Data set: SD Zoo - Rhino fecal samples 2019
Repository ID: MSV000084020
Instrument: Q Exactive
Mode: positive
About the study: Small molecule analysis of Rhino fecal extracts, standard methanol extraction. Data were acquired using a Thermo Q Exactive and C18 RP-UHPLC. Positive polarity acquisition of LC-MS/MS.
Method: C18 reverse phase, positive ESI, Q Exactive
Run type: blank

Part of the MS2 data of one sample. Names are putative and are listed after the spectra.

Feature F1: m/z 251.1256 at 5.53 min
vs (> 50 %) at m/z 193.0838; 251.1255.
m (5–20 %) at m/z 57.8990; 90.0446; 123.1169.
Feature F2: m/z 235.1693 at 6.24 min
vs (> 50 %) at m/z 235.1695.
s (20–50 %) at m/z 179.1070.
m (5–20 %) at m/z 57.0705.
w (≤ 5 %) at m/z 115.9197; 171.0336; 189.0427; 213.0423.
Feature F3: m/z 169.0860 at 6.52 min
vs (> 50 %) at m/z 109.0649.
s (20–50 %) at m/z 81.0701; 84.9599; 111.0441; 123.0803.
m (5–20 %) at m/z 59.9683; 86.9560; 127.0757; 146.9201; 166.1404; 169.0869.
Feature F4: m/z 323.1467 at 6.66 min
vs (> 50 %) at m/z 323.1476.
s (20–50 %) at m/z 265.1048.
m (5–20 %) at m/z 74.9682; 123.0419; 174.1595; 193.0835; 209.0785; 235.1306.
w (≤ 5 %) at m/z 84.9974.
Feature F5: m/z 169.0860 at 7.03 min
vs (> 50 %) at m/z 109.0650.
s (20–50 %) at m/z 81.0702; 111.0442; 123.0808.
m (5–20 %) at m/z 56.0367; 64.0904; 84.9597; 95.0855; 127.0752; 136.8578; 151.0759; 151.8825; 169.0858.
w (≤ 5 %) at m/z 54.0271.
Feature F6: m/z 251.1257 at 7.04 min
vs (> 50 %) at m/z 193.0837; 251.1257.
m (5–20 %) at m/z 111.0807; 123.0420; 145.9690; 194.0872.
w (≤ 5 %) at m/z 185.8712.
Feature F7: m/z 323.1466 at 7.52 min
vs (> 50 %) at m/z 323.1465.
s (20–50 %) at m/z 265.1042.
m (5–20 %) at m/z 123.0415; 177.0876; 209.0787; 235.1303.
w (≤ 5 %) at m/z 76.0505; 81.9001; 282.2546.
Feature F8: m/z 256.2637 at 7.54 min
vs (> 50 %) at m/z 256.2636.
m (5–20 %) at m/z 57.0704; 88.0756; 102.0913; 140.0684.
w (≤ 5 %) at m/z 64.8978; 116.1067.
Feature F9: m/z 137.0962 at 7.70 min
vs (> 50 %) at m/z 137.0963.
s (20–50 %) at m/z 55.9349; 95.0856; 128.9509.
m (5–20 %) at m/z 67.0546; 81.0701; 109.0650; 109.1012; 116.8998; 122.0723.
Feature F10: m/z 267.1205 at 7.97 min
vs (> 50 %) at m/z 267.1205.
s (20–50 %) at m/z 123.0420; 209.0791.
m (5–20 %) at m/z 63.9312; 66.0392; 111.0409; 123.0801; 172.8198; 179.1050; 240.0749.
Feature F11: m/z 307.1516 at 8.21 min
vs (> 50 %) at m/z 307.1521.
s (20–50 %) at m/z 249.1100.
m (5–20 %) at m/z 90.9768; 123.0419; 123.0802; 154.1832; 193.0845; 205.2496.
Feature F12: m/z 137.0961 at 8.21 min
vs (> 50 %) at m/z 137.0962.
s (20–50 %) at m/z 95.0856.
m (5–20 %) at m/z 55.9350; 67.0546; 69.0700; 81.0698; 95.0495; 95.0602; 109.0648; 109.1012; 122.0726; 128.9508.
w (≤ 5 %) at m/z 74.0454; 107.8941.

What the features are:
F1 (251.1256): The ion is C12H20NaO4+.
Peak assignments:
251.1255 precursor
193.0838 C9H14NaO3+ (C3H6O lost)
123.1169 C9H15+
F2 (235.1693): Ion C15H23O2+, likely [M+H]+ of C15H22O2; structure open.
Chance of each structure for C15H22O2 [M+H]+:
3,5-Ditert-butyl-4-hydroxybenzaldehyde, CC(C)(C)c1cc(C=O)cc(C(C)(C)C)c1O: 0.39
3,5-Di-tert-butylsalicylaldehyde, CC(C)(C)c1cc(C=O)c(O)c(C(C)(C)C)c1: 0.07
something else: 0.54
Peak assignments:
235.1695 precursor
179.1070 C11H15O2+ (C4H8 lost)
57.0705 C4H9+
F3 (169.0860): Ion C9H13O3+, likely [M+H]+ of C9H12O3; structure open.
Chance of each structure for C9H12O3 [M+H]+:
3-methyl-2-(3-oxobutyl)-2H-furan-5-one, CC(=O)CCC1OC(=O)C=C1C: 0.18
3,5-dimethyl-5-(2-oxopropyl)furan-2-one, CC(=O)CC1(C)C=C(C)C(=O)O1: 0.14
CC(=O)CCC1=C(C)COC1=O (in silico): 0.07
CC(=O)CC1OC(=O)C(C)=C1C (in silico): 0.03
something else: 0.58
Peak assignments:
169.0869 precursor
127.0757 C7H11O2+ (C2H2O lost)
123.0803 C8H11O+ (CH2O2 lost)
111.0441 C6H7O2+ (C3H6O lost)
109.0649 C7H9O+ (C2H4O2 lost)
81.0701 C6H9+ (C3H4O3 lost)
F4 (323.1467): Ion C15H24NaO6+, likely [M+Na]+ of C15H24O6; structure open.
Chance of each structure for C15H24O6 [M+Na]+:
C=CCOC1C(C2COC(C)(C)O2)OC2OC(C)(C)OC21: 0.06
C=CCC1(O)C(C2COC(C)(C)O2)OC2OC(C)(C)OC21: 0.06
C=CC1(O)C2OC(C)(C)OC2OC1(C)C1COC(C)(C)O1: 0.03
something else: 0.85
Peak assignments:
323.1476 precursor
265.1048 C12H18NaO5+ (C3H6O lost)
235.1306 C12H20NaO3+ (C3H4O3 lost)
209.0785 C9H14NaO4+
193.0835 C9H14NaO3+
123.0419 C5H8NaO2+
F5 (169.0860): Ion C9H13O3+, likely [M+H]+ of C9H12O3; structure open.
Chance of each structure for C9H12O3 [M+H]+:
3-methyl-2-(3-oxobutyl)-2H-furan-5-one, CC(=O)CCC1OC(=O)C=C1C: 0.18
3,5-dimethyl-5-(2-oxopropyl)furan-2-one, CC(=O)CC1(C)C=C(C)C(=O)O1: 0.14
CC(=O)CCC1=C(C)COC1=O (in silico): 0.07
CC(=O)CC1OC(=O)C(C)=C1C (in silico): 0.03
something else: 0.58
Peak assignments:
169.0858 precursor
151.0759 C9H11O2+ (H2O lost)
127.0752 C7H11O2+ (C2H2O lost)
123.0808 C8H11O+ (CH2O2 lost)
111.0442 C6H7O2+ (C3H6O lost)
109.0650 C7H9O+ (C2H4O2 lost)
95.0855 C7H11+ (C2H2O3 lost)
81.0702 C6H9+ (C3H4O3 lost)
F6 (251.1257): The ion is C12H20NaO4+.
Peak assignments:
251.1257 precursor
193.0837 C9H14NaO3+ (C3H6O lost)
123.0420 C5H8NaO2+
111.0807 C7H11O+
F7 (323.1466): Ion C15H24NaO6+, likely [M+Na]+ of C15H24O6; structure open.
Peak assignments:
323.1465 precursor
265.1042 C12H18NaO5+ (C3H6O lost)
235.1303 C12H20NaO3+ (C3H4O3 lost)
209.0787 C9H14NaO4+
123.0415 C5H8NaO2+
F8 (256.2637): [M+H]+ of C16H33NO: Palmitamide, CCCCCCCCCCCCCCCC(N)=O, or an isomer much like it. Class: Fatty Acyls.
Chance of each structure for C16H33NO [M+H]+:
Palmitamide, CCCCCCCCCCCCCCCC(N)=O: 0.92
something else: 0.08
Peak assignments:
256.2636 precursor
116.1067 C6H14NO+
102.0913 C5H12NO+
88.0756 C4H10NO+
57.0704 C4H9+
F9 (137.0962): The ion is C9H13O+.
Peak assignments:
137.0963 precursor
122.0723 C8H10O+•
109.1012 C8H13+ (CO lost)
109.0650 C7H9O+ (C2H4 lost)
95.0856 C7H11+ (C2H2O lost)
81.0701 C6H9+ (C3H4O lost)
67.0546 C5H7+ (C4H6O lost)
F10 (267.1205): The ion is C12H20NaO5+.
Peak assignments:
267.1205 precursor
209.0791 C9H14NaO4+ (C3H6O lost)
179.1050 C9H16NaO2+ (C3H4O3 lost)
123.0801 C8H11O+
123.0420 C5H8NaO2+
111.0409 C4H8NaO2+
F11 (307.1516): The ion is C15H24NaO5+.
Peak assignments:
307.1521 precursor
249.1100 C12H18NaO4+ (C3H6O lost)
193.0845 C9H14NaO3+
123.0802 C8H11O+
123.0419 C5H8NaO2+
F12 (137.0961): The ion is C9H13O+.
Peak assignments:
137.0962 precursor
122.0726 C8H10O+•
109.1012 C8H13+ (CO lost)
109.0648 C7H9O+ (C2H4 lost)
95.0856 C7H11+ (C2H2O lost)
95.0495 C6H7O+ (C3H6 lost)
81.0698 C6H9+ (C3H4O lost)
69.0700 C5H9+ (C4H4O lost)
67.0546 C5H7+ (C4H6O lost)
